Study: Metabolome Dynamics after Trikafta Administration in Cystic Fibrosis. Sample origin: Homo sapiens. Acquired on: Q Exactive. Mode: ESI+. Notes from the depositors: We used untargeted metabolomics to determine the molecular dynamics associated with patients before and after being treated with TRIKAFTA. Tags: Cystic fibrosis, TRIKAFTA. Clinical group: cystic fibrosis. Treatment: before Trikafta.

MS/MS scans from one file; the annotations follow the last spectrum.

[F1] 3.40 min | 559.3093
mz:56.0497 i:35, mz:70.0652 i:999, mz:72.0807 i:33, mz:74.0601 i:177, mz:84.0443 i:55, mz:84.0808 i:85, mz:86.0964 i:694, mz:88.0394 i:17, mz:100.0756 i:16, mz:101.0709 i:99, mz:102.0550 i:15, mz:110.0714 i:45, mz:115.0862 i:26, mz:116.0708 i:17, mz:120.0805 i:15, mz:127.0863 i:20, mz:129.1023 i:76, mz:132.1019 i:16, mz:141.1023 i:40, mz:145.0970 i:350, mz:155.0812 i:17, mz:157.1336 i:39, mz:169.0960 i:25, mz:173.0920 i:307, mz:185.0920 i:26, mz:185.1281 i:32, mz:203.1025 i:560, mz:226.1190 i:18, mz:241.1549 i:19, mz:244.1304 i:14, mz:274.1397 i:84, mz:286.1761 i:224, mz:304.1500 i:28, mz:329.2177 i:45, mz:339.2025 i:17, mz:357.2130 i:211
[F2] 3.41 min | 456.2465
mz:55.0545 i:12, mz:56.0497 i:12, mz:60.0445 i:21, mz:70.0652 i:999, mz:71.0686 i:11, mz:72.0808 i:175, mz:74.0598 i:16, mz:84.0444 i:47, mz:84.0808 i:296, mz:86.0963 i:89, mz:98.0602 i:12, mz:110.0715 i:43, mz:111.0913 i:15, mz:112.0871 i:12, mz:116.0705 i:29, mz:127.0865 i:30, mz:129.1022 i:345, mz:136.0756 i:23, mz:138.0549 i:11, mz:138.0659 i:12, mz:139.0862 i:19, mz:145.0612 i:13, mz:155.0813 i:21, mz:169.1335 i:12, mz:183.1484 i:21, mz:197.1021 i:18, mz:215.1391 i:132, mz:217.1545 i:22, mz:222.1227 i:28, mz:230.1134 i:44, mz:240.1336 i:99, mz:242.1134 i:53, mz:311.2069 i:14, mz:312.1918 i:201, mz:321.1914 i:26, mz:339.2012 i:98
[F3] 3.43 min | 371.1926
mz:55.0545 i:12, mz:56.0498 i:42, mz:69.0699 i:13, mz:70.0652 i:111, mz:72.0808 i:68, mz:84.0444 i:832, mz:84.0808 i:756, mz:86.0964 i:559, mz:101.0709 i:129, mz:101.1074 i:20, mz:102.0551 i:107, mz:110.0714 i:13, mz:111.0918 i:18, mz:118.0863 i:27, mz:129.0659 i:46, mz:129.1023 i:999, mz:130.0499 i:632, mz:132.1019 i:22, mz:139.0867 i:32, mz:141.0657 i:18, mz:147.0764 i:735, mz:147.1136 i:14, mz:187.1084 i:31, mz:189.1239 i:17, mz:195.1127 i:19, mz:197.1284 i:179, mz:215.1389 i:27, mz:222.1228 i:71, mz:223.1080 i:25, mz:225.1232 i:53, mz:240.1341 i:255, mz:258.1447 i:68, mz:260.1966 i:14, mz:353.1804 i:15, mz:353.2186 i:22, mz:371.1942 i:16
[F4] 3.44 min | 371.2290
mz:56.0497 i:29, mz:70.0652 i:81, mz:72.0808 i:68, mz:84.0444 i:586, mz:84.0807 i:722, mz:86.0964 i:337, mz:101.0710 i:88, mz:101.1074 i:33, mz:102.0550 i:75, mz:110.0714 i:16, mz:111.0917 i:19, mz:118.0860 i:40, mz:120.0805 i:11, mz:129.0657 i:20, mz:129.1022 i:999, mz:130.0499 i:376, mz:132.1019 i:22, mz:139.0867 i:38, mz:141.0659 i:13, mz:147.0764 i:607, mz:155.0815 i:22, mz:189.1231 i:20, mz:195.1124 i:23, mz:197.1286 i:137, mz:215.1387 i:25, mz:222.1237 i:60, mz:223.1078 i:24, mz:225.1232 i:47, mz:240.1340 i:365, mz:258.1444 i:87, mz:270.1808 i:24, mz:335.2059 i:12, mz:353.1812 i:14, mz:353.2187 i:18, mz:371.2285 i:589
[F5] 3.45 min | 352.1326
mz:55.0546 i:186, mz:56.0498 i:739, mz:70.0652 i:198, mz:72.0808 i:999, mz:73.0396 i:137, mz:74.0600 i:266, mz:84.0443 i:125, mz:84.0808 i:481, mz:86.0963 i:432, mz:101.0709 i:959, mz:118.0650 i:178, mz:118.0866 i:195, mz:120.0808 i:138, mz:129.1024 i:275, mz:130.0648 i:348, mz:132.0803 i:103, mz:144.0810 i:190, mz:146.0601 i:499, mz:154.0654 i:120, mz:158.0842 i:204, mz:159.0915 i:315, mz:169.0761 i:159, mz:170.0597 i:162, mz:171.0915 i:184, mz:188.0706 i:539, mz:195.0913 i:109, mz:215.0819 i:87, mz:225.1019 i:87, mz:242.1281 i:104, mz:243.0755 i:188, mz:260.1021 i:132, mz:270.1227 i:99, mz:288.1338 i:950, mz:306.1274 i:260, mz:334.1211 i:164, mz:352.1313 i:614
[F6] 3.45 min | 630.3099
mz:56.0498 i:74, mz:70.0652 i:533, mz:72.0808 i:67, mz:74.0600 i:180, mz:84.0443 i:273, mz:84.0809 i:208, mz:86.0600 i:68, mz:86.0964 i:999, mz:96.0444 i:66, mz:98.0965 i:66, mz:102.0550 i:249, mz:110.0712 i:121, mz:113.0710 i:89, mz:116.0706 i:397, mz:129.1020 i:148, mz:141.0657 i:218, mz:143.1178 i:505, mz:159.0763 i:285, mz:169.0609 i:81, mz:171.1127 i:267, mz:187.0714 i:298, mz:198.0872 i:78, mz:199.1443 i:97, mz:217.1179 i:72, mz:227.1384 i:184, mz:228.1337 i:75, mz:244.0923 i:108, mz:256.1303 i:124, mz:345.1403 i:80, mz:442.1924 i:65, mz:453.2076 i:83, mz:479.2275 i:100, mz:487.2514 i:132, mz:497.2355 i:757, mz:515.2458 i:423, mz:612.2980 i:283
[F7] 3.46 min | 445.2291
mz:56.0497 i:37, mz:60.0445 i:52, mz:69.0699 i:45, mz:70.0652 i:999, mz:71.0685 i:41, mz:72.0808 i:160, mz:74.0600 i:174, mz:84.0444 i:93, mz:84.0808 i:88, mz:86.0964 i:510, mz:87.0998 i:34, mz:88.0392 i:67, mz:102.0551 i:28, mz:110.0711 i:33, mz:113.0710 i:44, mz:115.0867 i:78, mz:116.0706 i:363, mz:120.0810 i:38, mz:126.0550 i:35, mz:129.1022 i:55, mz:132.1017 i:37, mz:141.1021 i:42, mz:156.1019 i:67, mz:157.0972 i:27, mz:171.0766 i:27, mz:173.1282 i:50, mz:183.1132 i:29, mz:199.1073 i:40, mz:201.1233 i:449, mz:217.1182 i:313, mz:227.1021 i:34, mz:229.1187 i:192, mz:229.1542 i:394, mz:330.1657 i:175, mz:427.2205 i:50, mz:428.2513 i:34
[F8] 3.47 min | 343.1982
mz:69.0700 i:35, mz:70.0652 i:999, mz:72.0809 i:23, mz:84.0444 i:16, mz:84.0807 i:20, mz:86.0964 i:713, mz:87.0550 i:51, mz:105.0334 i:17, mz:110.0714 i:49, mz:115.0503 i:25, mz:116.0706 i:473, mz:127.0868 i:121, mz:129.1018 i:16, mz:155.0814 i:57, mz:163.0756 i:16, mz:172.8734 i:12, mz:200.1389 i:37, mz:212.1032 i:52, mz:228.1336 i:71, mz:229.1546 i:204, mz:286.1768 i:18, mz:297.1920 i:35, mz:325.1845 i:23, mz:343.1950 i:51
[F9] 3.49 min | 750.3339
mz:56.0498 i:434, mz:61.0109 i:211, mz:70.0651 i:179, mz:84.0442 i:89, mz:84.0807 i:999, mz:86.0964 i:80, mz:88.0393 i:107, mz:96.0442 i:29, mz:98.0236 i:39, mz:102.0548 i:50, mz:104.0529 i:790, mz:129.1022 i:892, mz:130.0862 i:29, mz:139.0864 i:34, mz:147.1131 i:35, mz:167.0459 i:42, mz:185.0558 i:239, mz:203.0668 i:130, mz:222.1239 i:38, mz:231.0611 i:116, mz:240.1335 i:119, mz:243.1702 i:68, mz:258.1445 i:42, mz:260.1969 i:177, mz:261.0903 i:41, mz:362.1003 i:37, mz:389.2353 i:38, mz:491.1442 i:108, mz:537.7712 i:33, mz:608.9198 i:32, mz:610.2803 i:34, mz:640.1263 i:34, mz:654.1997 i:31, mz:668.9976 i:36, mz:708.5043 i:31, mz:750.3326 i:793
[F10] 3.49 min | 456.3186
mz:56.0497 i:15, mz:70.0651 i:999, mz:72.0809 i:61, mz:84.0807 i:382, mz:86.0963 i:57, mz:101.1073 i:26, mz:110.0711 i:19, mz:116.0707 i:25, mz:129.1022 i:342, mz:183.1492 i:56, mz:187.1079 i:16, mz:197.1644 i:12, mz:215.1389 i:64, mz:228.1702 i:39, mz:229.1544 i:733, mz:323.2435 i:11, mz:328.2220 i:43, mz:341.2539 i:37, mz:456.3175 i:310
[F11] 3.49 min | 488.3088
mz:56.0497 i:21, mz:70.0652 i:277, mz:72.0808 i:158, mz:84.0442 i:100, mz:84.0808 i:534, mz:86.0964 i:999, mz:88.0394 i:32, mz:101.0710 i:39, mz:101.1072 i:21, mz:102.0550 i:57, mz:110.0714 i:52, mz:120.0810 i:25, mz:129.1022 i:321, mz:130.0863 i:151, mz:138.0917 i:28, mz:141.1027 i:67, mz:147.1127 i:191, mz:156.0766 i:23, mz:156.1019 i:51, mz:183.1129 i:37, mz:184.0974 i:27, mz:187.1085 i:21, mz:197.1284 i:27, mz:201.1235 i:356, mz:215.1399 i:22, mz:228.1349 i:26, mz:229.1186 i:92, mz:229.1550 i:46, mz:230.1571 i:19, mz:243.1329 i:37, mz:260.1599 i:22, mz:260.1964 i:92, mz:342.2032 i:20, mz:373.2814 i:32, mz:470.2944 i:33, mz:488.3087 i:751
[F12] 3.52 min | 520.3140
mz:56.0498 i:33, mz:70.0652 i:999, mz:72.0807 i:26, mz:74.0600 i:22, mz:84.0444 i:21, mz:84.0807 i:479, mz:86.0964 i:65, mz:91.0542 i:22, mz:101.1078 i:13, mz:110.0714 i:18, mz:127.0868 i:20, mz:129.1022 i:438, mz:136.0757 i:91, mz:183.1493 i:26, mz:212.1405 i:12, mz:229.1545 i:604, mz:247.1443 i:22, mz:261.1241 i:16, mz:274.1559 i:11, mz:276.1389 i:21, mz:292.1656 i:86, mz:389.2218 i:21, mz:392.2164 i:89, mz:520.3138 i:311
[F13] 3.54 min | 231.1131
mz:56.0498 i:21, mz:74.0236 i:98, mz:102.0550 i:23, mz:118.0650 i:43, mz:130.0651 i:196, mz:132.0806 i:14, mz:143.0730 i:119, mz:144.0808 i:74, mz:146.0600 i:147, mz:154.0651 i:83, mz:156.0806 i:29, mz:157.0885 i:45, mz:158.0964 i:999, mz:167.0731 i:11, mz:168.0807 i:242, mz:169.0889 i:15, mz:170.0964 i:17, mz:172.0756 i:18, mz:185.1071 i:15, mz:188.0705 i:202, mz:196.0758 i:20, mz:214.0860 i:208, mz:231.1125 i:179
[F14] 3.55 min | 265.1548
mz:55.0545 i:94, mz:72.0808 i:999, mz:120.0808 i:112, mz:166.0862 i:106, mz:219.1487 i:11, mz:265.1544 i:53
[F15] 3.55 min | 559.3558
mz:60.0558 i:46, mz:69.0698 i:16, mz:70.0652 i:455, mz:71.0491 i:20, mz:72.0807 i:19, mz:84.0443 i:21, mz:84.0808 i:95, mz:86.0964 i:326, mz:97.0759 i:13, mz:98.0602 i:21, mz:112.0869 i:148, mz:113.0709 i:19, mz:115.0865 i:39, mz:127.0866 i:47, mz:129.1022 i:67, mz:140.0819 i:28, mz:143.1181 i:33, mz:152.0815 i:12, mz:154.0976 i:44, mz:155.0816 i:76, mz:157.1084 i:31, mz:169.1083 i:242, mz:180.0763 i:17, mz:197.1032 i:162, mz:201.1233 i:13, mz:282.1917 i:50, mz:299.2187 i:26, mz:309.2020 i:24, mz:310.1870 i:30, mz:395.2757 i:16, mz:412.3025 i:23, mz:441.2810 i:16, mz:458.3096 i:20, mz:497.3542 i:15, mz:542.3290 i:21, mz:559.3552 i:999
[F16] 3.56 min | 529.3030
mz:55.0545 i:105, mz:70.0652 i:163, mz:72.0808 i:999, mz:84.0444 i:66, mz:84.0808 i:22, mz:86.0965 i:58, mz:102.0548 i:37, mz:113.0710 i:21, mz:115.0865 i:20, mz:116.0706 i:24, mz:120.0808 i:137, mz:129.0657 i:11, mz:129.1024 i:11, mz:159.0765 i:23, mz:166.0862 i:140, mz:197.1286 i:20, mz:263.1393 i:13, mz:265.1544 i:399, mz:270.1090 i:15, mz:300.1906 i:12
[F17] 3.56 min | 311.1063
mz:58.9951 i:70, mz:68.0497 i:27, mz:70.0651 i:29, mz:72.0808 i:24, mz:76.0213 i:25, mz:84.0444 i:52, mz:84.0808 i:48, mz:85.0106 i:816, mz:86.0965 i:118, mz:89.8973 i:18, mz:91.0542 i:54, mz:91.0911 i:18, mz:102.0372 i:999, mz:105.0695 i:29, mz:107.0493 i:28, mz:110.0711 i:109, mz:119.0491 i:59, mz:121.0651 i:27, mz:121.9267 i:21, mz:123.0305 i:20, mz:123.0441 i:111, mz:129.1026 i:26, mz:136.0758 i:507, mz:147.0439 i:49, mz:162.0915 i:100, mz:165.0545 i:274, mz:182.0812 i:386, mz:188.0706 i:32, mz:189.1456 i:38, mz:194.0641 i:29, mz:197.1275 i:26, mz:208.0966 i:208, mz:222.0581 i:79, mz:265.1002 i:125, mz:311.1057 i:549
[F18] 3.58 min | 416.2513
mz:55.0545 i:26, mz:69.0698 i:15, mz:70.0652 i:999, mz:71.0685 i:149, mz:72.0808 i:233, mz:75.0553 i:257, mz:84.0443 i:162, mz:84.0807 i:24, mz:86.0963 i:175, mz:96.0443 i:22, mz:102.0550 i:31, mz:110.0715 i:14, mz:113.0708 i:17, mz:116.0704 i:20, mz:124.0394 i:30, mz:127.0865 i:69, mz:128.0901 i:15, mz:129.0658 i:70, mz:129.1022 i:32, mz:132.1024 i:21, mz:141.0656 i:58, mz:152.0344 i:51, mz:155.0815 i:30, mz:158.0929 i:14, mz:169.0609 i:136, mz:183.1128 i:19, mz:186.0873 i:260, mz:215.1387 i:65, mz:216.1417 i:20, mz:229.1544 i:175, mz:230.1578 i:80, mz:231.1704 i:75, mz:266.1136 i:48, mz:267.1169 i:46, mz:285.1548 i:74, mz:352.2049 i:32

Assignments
F1 (559.3093): Ion C24H43N6O9+, likely [M+H]+ of C24H42N6O9; structure open.
Peak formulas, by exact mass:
- 70.0652 C4H8N+
- 74.0601 C3H8NO+
- 84.0443 C4H6NO+
- 84.0808 C5H10N+
- 86.0964 C5H12N+
- 101.0709 C4H9N2O+
- 110.0714 C5H8N3+
- 129.1023 C6H13N2O+
- 145.0970 C6H13N2O2+
- 173.0920 C7H13N2O3+
- 203.1025 C8H15N2O4+
- 274.1397 C11H20N3O5+
- 286.1761 C13H24N3O4+
- 329.2177 C15H29N4O4+
Ranked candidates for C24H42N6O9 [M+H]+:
- CC(C)CC(NC(=O)C(C)NC(=O)C(N)C(C)O)C(=O)NC(C)C(=O)N1CCCC1C(=O)NC(CO)C(=O)O (in silico), p=0.11
- something else, p=0.89
F2 (456.2465): Ion C20H34N5O7+, likely [M+H]+ of C20H33N5O7; structure open.
Peak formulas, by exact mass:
- 70.0652 C4H8N+
- 72.0808 C4H10N+
- 84.0444 C4H6NO+
- 84.0808 C5H10N+
- 86.0963 C5H12N+
- 110.0715 C5H8N3+
- 129.1022 C6H13N2O+
- 215.1391 C10H19N2O3+
- 230.1134 C9H16N3O4+
- 240.1336 C11H18N3O3+
- 242.1134 C10H16N3O4+
- 312.1918 C15H26N3O4+
Ranked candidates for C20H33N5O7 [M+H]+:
- CC(C)C(NC(=O)C1CCCN1C(=O)C1CCCN1C(=O)CNC(=O)C(N)CO)C(=O)O (in silico), p=0.12
- something else, p=0.88
F3 (371.1926): Ion formula probably C16H27N4O6+.
Peak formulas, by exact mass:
- 56.0498 C3H6N+
- 70.0652 C4H8N+
- 72.0808 C4H10N+
- 84.0444 C4H6NO+
- 84.0808 C5H10N+
- 86.0964 C5H12N+
- 101.0709 C4H9N2O+
- 102.0551 C4H8NO2+
- 129.0659 C5H9N2O2+
- 129.1023 C6H13N2O+
- 130.0499 C5H8NO3+
- 147.0764 C5H11N2O3+
- 197.1284 C10H17N2O2+
- 222.1228 C11H16N3O2+
- 225.1232 C11H17N2O3+
- 240.1341 C11H18N3O3+
- 258.1447 C11H20N3O4+
- 371.1942 C16H27N4O6+ precursor
F4 (371.2290): Ion formula C17H31N4O5+; adduct and structure open.
Peak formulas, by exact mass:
- 70.0652 C4H8N+
- 72.0808 C4H10N+
- 84.0444 C4H6NO+
- 84.0807 C5H10N+
- 86.0964 C5H12N+
- 101.0710 C4H9N2O+
- 102.0550 C4H8NO2+
- 129.1022 C6H13N2O+
- 130.0499 C5H8NO3+
- 147.0764 C5H11N2O3+
- 197.1286 C10H17N2O2+
- 222.1237 C11H16N3O2+
- 225.1232 C11H17N2O3+
- 240.1340 C11H18N3O3+
- 258.1444 C11H20N3O4+
- 371.2285 C17H31N4O5+ precursor
F5 (352.1326): Ion C16H22N3O4S+, likely [M+H]+ of C16H21N3O4S; structure open. Likely class: Carboxylic acids and derivatives.
Peak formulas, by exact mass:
- 55.0546 C4H7+
- 56.0498 C3H6N+
- 70.0652 C4H8N+
- 72.0808 C4H10N+
- 73.0396 C2H5N2O+
- 74.0600 C3H8NO+
- 84.0443 C4H6NO+
- 84.0808 C5H10N+
- 86.0963 C5H12N+
- 101.0709 C4H9N2O+
- 118.0650 C8H8N+
- 118.0866 C5H12NO2+
- 120.0808 C8H10N+
- 129.1024 C6H13N2O+
- 130.0648 C9H8N+
- 132.0803 C9H10N+
- 144.0810 C10H10N+
- 146.0601 C9H8NO+
- 158.0842 C10H10N2+•
- 159.0915 C10H11N2+
- 169.0761 C11H9N2+
- 171.0915 C11H11N2+
- 188.0706 C11H10NO2+
- 195.0913 C13H11N2+
- 215.0819 C12H11N2O2+
- 225.1019 C14H13N2O+
- 242.1281 C14H16N3O+
- 243.0755 C13H11N2O3+
- 260.1021 C13H14N3O3+
- 270.1227 C15H16N3O2+
- 288.1338 C15H18N3O3+
- 306.1274 C15H20N3O2S+
- 334.1211 C16H20N3O3S+
- 352.1313 C16H22N3O4S+ precursor
Ranked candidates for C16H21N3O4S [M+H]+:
- CS(=O)CCC(N)C(=O)NC(Cc1c[nH]c2ccccc12)C(=O)O (in silico), p=0.23
- something else, p=0.77
F6 (630.3099): Ion C26H44N7O11+, likely [M+H]+ of C26H43N7O11; structure open.
Peak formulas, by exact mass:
- 56.0498 C3H6N+
- 70.0652 C4H8N+
- 72.0808 C4H10N+
- 74.0600 C3H8NO+
- 84.0443 C4H6NO+
- 84.0809 C5H10N+
- 86.0600 C4H8NO+
- 86.0964 C5H12N+
- 96.0444 C5H6NO+
- 98.0965 C6H12N+
- 102.0550 C4H8NO2+
- 110.0712 C5H8N3+
- 113.0710 C5H9N2O+
- 116.0706 C5H10NO2+
- 129.1020 C6H13N2O+
- 141.0657 C6H9N2O2+
- 143.1178 C7H15N2O+
- 159.0763 C6H11N2O3+
- 169.0609 C7H9N2O3+
- 171.1127 C8H15N2O2+
- 187.0714 C7H11N2O4+
- 198.0872 C8H12N3O3+
- 199.1443 C10H19N2O2+
- 217.1179 C9H17N2O4+
- 227.1384 C11H19N2O3+
- 228.1337 C10H18N3O3+
- 244.0923 C9H14N3O5+
- 256.1303 C12H14N7+
- 442.1924 C18H28N5O8+
- 487.2514 C20H35N6O8+
- 497.2355 C21H33N6O8+
- 515.2458 C21H35N6O9+
- 612.2980 C26H42N7O10+
F7 (445.2291): Ion C19H33N4O8+, likely [M+H]+ of C19H32N4O8; structure open.
Peak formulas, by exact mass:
- 60.0445 C2H6NO+
- 69.0699 C5H9+
- 70.0652 C4H8N+
- 72.0808 C4H10N+
- 74.0600 C3H8NO+
- 84.0444 C4H6NO+
- 84.0808 C5H10N+
- 86.0964 C5H12N+
- 88.0392 C3H6NO2+
- 113.0710 C5H9N2O+
- 115.0867 C5H11N2O+
- 116.0706 C5H10NO2+
- 129.1022 C6H13N2O+
- 141.1021 C7H13N2O+
- 156.1019 C8H14NO2+
- 173.1282 C8H17N2O2+
- 199.1073 C9H15N2O3+
- 201.1233 C9H17N2O3+
- 217.1182 C9H17N2O4+
- 229.1187 C10H17N2O4+
- 229.1542 C11H21N2O3+
- 330.1657 C14H24N3O6+
F8 (343.1982): Ion C15H27N4O5+, likely [M+H]+ of C15H26N4O5; structure open.
Peak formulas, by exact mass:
- 70.0652 C4H8N+
- 86.0964 C5H12N+
- 87.0550 C3H7N2O+
- 110.0714 C5H8N3+
- 116.0706 C5H10NO2+
- 127.0868 C6H11N2O+
- 155.0814 C7H11N2O2+
- 212.1032 C9H14N3O3+
- 228.1336 C10H18N3O3+
- 229.1546 C11H21N2O3+
- 343.1950 C15H27N4O5+ precursor
Ranked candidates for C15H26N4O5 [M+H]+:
- Asn-Ile-Pro, CCC(C)C(NC(=O)C(N)CC(N)=O)C(=O)N1CCCC1C(=O)O, p=0.12
- Asn-Leu-Pro, CC(C)CC(NC(=O)C(N)CC(N)=O)C(=O)N1CCCC1C(=O)O, p=0.05
- something else, p=0.83
F9 (750.3339): Ion C30H52N7O13S+, likely [M+H]+ of C30H51N7O13S; structure open. Likely class: Polypeptides.
Peak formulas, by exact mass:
- 56.0498 C3H6N+
- 61.0109 C2H5S+
- 70.0651 C4H8N+
- 84.0442 C4H6NO+
- 84.0807 C5H10N+
- 86.0964 C5H12N+
- 88.0393 C3H6NO2+
- 102.0548 C4H8NO2+
- 104.0529 C4H10NS+
- 129.1022 C6H13N2O+
- 167.0459 C7H7N2O3+
- 185.0558 C7H9N2O4+
- 231.0611 C8H11N2O6+
- 240.1335 C11H18N3O3+
- 243.1702 C12H23N2O3+
- 258.1445 C11H20N3O4+
- 260.1969 C12H26N3O3+
- 491.1442 C18H27N4O10S+
- 750.3326 C30H52N7O13S+ precursor
F10 (456.3186): Ion C22H42N5O5+, likely [M+H]+ of C22H41N5O5; structure open.
Peak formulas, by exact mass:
- 70.0651 C4H8N+
- 72.0809 C4H10N+
- 84.0807 C5H10N+
- 86.0963 C5H12N+
- 129.1022 C6H13N2O+
- 183.1492 C10H19N2O+
- 215.1389 C10H19N2O3+
- 229.1544 C11H21N2O3+
- 328.2220 C16H30N3O4+
- 456.3175 C22H42N5O5+ precursor
Ranked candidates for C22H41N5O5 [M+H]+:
- CC(C)CC(NC(=O)C1CCCN1C(=O)C(NC(=O)C(N)CCCCN)C(C)C)C(=O)O (in silico), p=0.07
- CCC(C)C(NC(=O)C1CCCN1C(=O)C(NC(=O)C(N)CCCCN)C(C)C)C(=O)O (in silico), p=0.05
- something else, p=0.88
F11 (488.3088): Ion C22H42N5O7+, likely [M+H]+ of C22H41N5O7; structure open.
Peak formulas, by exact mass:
- 70.0652 C4H8N+
- 72.0808 C4H10N+
- 84.0442 C4H6NO+
- 84.0808 C5H10N+
- 86.0964 C5H12N+
- 102.0550 C4H8NO2+
- 110.0714 C5H8N3+
- 129.1022 C6H13N2O+
- 130.0863 C6H12NO2+
- 141.1027 C7H13N2O+
- 147.1127 C6H15N2O2+
- 156.1019 C8H14NO2+
- 201.1235 C9H17N2O3+
- 229.1186 C10H17N2O4+
- 229.1550 C11H21N2O3+
- 260.1964 C12H26N3O3+
- 488.3087 C22H42N5O7+ precursor
F12 (520.3140): Ion C26H42N5O6+, likely [M+H]+ of C26H41N5O6; structure open.
Peak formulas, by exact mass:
- 70.0652 C4H8N+
- 84.0807 C5H10N+
- 86.0964 C5H12N+
- 129.1022 C6H13N2O+
- 136.0757 C8H10NO+
- 229.1545 C11H21N2O3+
- 292.1656 C15H22N3O3+
- 392.2164 C20H30N3O5+
- 520.3138 C26H42N5O6+ precursor
Ranked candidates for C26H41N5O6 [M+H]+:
- CCC(C)C(NC(=O)C1CCCN1C(=O)C(Cc1ccc(O)cc1)NC(=O)C(N)CCCCN)C(=O)O (in silico), p=0.11
- CC(C)CC(NC(=O)C1CCCN1C(=O)C(Cc1ccc(O)cc1)NC(=O)C(N)CCCCN)C(=O)O (in silico), p=0.09
- something else, p=0.80
F13 (231.1131): [M+H]+ of Tetrahydroharman-3-carboxylic acid (C13H14N2O2); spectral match. CC1NC(C(=O)O)Cc2c1[nH]c1ccccc21.
Peak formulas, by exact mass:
- 56.0498 C3H6N+
- 74.0236 C2H4NO2+
- 102.0550 C4H8NO2+
- 118.0650 C8H8N+
- 130.0651 C9H8N+ indolylmethyl (quinolinium)
- 132.0806 C9H10N+
- 143.0730 C10H9N+•
- 144.0808 C10H10N+
- 146.0600 C9H8NO+
- 154.0651 C11H8N+
- 156.0806 C11H10N+
- 158.0964 C11H12N+
- 168.0807 C12H10N+
- 170.0964 C12H12N+
- 172.0756 C11H10NO+
- 185.1071 C12H13N2+
- 188.0705 C11H10NO2+
- 196.0758 C13H10NO+
- 214.0860 C13H12NO2+
- 231.1125 C13H15N2O2+ precursor
F14 (265.1548): Ion formula C14H21N2O3+; adduct and structure open. Likely class: Carboxylic acids and derivatives.
Peak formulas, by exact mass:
- 55.0545 C4H7+
- 72.0808 C4H10N+
- 120.0808 C8H10N+
- 166.0862 C9H12NO2+
- 265.1544 C14H21N2O3+ precursor
F15 (559.3558): Ion C24H47N8O7+, likely [M+H]+ of C24H46N8O7; structure open.
Peak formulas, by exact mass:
- 70.0652 C4H8N+
- 71.0491 C4H7O+
- 72.0807 C4H10N+
- 84.0443 C4H6NO+
- 84.0808 C5H10N+
- 86.0964 C5H12N+
- 98.0602 C5H8NO+
- 112.0869 C5H10N3+
- 113.0709 C5H9N2O+
- 115.0865 C5H11N2O+
- 127.0866 C6H11N2O+
- 129.1022 C6H13N2O+
- 140.0819 C6H10N3O+
- 143.1181 C7H15N2O+
- 154.0976 C7H12N3O+
- 155.0816 C7H11N2O2+
- 157.1084 C6H13N4O+
- 169.1083 C7H13N4O+
- 197.1032 C8H13N4O2+
- 299.2187 C13H27N6O2+
- 309.2020 C13H29N2O6+
- 542.3290 C24H44N7O7+
- 559.3552 C24H47N8O7+ precursor
Ranked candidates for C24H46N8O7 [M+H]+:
- CC(C)CC(NC(=O)CNC(=O)C(N)CCCNC(=N)N)C(=O)NC(CC(C)C)C(=O)NC(C(=O)O)C(C)O (in silico), p=0.06
- CCC(C)C(NC(=O)CNC(=O)C(N)CCCNC(=N)N)C(=O)NC(C(=O)NC(C(=O)O)C(C)O)C(C)CC (in silico), p=0.04
- something else, p=0.90
F16 (529.3030): Ion formula C28H41N4O6+; adduct and structure open.
Peak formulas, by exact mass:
- 55.0545 C4H7+
- 70.0652 C4H8N+
- 72.0808 C4H10N+
- 84.0444 C4H6NO+
- 86.0965 C5H12N+
- 120.0808 C8H10N+
- 166.0862 C9H12NO2+
- 265.1544 C14H21N2O3+
Ranked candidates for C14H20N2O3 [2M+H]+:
- Valylphenylalanine, CC(C)C(N)C(=O)NC(Cc1ccccc1)C(=O)O, p=0.30
- something else, p=0.70
F17 (311.1063): Ion C14H19N2O4S+, likely [M+H]+ of C14H18N2O4S; structure open.
Peak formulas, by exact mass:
- 58.9951 C2H3S+
- 84.0444 C4H6NO+
- 84.0808 C5H10N+
- 85.0106 C4H5S+
- 86.0965 C5H12N+
- 91.0542 C7H7+
- 102.0372 C4H8NS+
- 119.0491 C8H7O+
- 123.0441 C7H7O2+
- 136.0758 C8H10NO+
- 147.0439 C9H7O2+
- 162.0915 C10H12NO+
- 165.0545 C9H9O3+
- 182.0812 C9H12NO3+
- 208.0966 C11H14NO3+
- 222.0581 C11H12NO2S+
- 265.1002 C13H17N2O2S+
- 311.1057 C14H19N2O4S+ precursor
F18 (416.2513): Ion C18H34N5O6+, likely [M+H]+ of C18H33N5O6; structure open.
Peak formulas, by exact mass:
- 70.0652 C4H8N+
- 72.0808 C4H10N+
- 75.0553 C2H7N2O+
- 84.0443 C4H6NO+
- 86.0963 C5H12N+
- 127.0865 C6H11N2O+
- 129.0658 C5H9N2O2+
- 141.0656 C6H9N2O2+
- 152.0344 C7H6NO3+
- 169.0609 C7H9N2O3+
- 186.0873 C7H12N3O3+
- 215.1387 C10H19N2O3+
- 229.1544 C11H21N2O3+
- 231.1704 C11H23N2O3+
- 285.1548 C12H21N4O4+
